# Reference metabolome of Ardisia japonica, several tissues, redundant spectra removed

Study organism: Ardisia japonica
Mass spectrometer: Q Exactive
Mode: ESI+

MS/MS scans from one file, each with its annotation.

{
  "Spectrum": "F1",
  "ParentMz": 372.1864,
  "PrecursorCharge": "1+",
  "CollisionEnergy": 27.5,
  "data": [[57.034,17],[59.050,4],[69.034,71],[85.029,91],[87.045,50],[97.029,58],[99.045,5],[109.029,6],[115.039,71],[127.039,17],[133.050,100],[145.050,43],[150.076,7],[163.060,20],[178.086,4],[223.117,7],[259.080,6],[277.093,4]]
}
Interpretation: Likely formula C14H26O10 ([M+NH4]+, ion C14H30NO10+). Likely class: Organooxygen compounds.
Structure candidates for C14H26O10 [M+NH4]+, most likely first: CCCOC1OC(COC2OCC(O)C(O)C2O)C(O)C(O)C1O (25%); CC(C)OC1OC(COC2OCC(O)C(O)C2O)C(O)C(O)C1O (4%); other (71%)

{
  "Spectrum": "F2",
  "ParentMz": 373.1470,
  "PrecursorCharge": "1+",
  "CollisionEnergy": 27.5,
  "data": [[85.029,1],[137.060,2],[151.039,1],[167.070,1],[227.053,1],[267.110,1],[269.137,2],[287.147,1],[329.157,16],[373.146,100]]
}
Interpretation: Main product ions: 329.157 C14H26NaO7+, 269.137 C12H22NaO5+, 137.060 C8H9O2+. Likely formula C15H26O9 ([M+Na]+, ion C15H26NaO9+).
Structure candidates for C15H26O9 [M+Na]+, most likely first: CCCCCCOC1OC(COC(=O)CC(=O)O)C(O)C(O)C1O (in silico) (20%); other (80%)

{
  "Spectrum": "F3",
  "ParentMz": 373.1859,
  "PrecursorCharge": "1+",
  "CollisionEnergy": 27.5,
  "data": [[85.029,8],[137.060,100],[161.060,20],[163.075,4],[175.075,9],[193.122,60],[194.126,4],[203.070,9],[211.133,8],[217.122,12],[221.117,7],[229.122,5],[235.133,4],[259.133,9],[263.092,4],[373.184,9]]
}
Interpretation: Likely formula C18H28O8 ([M+H]+, ion C18H29O8+).

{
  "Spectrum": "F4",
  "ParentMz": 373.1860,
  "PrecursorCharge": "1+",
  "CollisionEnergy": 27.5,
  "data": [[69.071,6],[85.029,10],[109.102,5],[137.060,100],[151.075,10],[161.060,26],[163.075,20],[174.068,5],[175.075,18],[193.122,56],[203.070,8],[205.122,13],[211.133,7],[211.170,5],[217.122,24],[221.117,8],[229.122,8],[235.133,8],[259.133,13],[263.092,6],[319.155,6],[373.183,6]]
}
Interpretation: Fragment formulas: 193.122 C12H17O2+, 161.060 C10H9O2+, 137.060 C8H9O2+. Likely formula C18H28O8 ([M+H]+, ion C18H29O8+).

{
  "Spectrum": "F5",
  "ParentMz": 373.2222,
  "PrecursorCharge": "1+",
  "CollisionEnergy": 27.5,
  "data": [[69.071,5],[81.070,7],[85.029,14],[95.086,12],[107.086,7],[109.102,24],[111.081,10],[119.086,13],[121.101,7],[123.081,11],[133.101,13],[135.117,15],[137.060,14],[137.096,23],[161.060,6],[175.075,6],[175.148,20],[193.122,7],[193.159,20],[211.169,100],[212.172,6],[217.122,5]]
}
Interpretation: Likely formula C19H32O7 ([M+H]+, ion C19H33O7+).

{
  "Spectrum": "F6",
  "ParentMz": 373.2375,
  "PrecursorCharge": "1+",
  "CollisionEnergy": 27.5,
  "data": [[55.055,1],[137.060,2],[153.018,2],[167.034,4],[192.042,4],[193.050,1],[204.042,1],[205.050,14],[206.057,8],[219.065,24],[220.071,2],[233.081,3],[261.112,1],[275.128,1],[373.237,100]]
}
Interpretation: Main product ions: 219.065 C12H11O4+, 205.050 C11H9O4+, 167.034 C8H7O4+. Tentative composition C23H33O4+.

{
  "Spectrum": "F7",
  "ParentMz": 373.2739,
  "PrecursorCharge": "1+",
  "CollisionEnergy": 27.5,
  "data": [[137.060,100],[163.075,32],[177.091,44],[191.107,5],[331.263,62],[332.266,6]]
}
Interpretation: Fragments: 331.263 C22H35O2+, 177.091 C11H13O2+, 163.075 C10H11O2+, 137.060 C8H9O2+. Ion formula C24H37O3+; adduct and structure open.

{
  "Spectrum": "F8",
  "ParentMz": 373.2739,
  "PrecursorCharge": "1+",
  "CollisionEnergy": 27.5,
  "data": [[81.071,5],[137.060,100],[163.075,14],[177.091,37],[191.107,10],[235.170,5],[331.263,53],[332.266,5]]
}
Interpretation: Ion formula C24H37O3+; adduct and structure open.

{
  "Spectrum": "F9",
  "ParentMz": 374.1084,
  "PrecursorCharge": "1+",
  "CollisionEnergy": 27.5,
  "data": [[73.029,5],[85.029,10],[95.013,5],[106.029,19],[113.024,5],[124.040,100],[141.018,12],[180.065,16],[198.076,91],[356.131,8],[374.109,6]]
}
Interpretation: Fragment formulas: 198.076 C9H12NO4+, 180.065 C9H10NO3+, 124.040 C6H6NO2+, 106.029 C6H4NO+. Ion formula C15H20NO10+; adduct and structure open.

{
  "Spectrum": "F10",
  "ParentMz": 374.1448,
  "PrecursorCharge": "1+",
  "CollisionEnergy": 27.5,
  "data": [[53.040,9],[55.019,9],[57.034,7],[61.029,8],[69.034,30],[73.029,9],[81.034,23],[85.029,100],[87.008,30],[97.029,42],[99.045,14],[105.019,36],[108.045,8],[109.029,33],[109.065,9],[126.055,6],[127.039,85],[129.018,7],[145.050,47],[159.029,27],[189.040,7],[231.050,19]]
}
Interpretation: Assigned ions: 145.050 C6H9O4+, 127.039 C6H7O3+, 97.029 C5H5O2+, 85.029 C4H5O2+. Likely formula C16H20O9 ([M+NH4]+, ion C16H24NO9+).

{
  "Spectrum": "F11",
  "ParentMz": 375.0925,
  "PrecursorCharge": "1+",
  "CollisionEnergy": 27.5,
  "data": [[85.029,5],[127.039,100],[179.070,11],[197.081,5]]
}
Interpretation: Likely formula C15H18O11 ([M+H]+, ion C15H19O11+).
Structure candidates for C15H18O11 [M+H]+, most likely first: Cc1occc(=O)c1OC1OC(COC(=O)CC(=O)O)C(O)C(O)C1O (in silico) (20%); other (80%)

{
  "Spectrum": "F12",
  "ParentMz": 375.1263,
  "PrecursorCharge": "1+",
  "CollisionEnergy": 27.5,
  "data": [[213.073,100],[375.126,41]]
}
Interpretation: Likely formula C14H24O10 ([M+Na]+, ion C14H24NaO10+).

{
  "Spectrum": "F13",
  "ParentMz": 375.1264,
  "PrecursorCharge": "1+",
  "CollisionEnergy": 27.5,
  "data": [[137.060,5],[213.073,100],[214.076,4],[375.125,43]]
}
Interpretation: Likely formula C14H24O10 ([M+Na]+, ion C14H24NaO10+).

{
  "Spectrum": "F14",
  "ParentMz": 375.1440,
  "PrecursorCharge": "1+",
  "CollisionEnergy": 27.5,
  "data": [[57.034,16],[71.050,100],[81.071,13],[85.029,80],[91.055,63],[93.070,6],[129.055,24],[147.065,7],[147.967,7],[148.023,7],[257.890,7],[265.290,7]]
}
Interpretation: Fragments: 85.029 C4H5O2+, 71.050 C4H7O+. Likely formula C20H22O7 ([M+H]+, ion C20H23O7+).
Structure candidates for C20H22O7 [M+H]+, most likely first: CC1OC(Oc2ccc(C=Cc3cc(O)cc(O)c3)cc2)C(O)C(O)C1O (9%); CC1OC(Oc2ccccc2C(=O)OCc2ccccc2)C(O)C(O)C1O (in silico) (5%); other (86%)

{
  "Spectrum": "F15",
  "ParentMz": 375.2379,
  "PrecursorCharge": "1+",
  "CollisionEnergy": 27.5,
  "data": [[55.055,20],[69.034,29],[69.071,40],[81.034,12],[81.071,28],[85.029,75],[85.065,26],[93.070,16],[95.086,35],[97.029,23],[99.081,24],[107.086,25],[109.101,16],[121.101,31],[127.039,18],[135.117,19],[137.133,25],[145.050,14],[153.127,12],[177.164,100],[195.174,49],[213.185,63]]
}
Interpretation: Ion formula C19H35O7+; adduct and structure open.

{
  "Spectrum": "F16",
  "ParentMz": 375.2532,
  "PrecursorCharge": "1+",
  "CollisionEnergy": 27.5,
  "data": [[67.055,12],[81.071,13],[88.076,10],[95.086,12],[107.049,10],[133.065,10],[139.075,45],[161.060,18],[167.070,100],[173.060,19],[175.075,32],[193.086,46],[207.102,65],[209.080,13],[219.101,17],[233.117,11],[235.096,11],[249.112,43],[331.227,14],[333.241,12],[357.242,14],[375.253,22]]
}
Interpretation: Ion formula C23H35O4+; adduct and structure open.

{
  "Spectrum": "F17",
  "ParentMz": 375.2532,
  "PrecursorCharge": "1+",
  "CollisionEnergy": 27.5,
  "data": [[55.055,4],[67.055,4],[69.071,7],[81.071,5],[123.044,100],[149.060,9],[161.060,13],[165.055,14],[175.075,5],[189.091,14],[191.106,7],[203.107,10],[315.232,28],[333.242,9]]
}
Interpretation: Ion formula C23H35O4+; adduct and structure open.

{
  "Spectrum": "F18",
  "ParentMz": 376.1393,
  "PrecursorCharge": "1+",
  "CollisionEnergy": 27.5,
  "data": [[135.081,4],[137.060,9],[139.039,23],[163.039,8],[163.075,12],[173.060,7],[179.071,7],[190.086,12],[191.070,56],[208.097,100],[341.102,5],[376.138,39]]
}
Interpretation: Peaks explained: 208.097 C11H14NO3+, 191.070 C11H11O3+. Ion formula C19H22NO7+; adduct and structure open.

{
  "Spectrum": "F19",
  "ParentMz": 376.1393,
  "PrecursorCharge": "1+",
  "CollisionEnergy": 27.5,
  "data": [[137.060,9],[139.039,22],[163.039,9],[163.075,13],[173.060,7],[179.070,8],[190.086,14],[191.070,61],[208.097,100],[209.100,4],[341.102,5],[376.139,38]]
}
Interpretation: Ion formula C19H22NO7+; adduct and structure open. Likely class: Flavonoids.

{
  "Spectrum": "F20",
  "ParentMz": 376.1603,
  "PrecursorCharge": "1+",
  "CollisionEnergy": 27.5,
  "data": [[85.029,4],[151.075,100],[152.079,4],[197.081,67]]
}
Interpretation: Peaks explained: 197.081 C10H13O4+, 151.075 C9H11O2+, 85.029 C4H5O2+. Likely formula C16H22O9 ([M+NH4]+, ion C16H26NO9+).
Structure candidates for C16H22O9 [M+NH4]+, most likely first: COc1ccc(CC(=O)OC2OC(CO)C(O)C(O)C2O)c(OC)c1 (in silico) (10%); other (90%)

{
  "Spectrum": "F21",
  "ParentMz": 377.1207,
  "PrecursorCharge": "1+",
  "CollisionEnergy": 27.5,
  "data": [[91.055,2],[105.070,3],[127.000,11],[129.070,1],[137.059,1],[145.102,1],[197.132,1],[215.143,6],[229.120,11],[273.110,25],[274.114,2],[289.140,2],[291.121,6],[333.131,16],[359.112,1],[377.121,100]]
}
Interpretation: Assigned ions: 333.131 C16H22NaO6+, 291.121 C14H20NaO5+, 273.110 C14H18NaO4+, 229.120 C13H18NaO2+, 215.143 C15H19O+, 127.000 C3H4NaO4+. Likely formula C17H22O8 ([M+Na]+, ion C17H22NaO8+).

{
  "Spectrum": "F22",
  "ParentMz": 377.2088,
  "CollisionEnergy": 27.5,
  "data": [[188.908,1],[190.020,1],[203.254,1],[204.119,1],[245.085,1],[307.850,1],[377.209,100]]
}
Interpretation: No confident match or formula.

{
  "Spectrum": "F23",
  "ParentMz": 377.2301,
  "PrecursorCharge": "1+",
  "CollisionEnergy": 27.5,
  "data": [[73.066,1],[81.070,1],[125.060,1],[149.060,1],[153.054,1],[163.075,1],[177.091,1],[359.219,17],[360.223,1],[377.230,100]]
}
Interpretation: Main product ions: 359.219 C20H32NaO4+, 153.054 C8H9O3+, 149.060 C9H9O2+. Likely formula C20H34O5 ([M+Na]+, ion C20H34NaO5+).
Structure candidates for C20H34O5 [M+Na]+, most likely first: alprostadil, CCCCCC(O)C=CC1C(O)CC(=O)C1CCCCCCC(=O)O (31%); CCCCCC=CCC(O)C=CC1C(O)CC(O)C1CCCC(=O)O (6%); 5-F2c-IsoP, CCCCCC=CCC1C(O)CC(O)C1C=CC(O)CCCC(=O)O (4%); other (59%)

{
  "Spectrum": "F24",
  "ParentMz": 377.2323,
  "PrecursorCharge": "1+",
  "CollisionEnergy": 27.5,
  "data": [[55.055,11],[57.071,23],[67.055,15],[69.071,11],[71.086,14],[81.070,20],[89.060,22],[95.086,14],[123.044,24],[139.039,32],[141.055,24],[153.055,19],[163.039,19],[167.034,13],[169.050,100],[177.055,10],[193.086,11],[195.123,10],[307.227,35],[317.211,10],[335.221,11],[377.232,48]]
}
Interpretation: Fragments: 307.227 C19H31O3+, 169.050 C8H9O4+, 141.055 C7H9O3+, 139.039 C7H7O3+, 123.044 C7H7O2+, 57.071 C4H9+. Ion formula C22H33O5+; adduct and structure open.

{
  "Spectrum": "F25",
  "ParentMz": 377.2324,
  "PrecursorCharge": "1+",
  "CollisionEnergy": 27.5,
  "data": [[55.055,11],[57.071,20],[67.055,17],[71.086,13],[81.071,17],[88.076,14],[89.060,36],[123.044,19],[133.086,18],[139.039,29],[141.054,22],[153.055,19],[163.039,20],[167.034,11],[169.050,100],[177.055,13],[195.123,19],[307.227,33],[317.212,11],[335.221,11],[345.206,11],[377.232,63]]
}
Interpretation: Ion formula C22H33O5+; adduct and structure open.
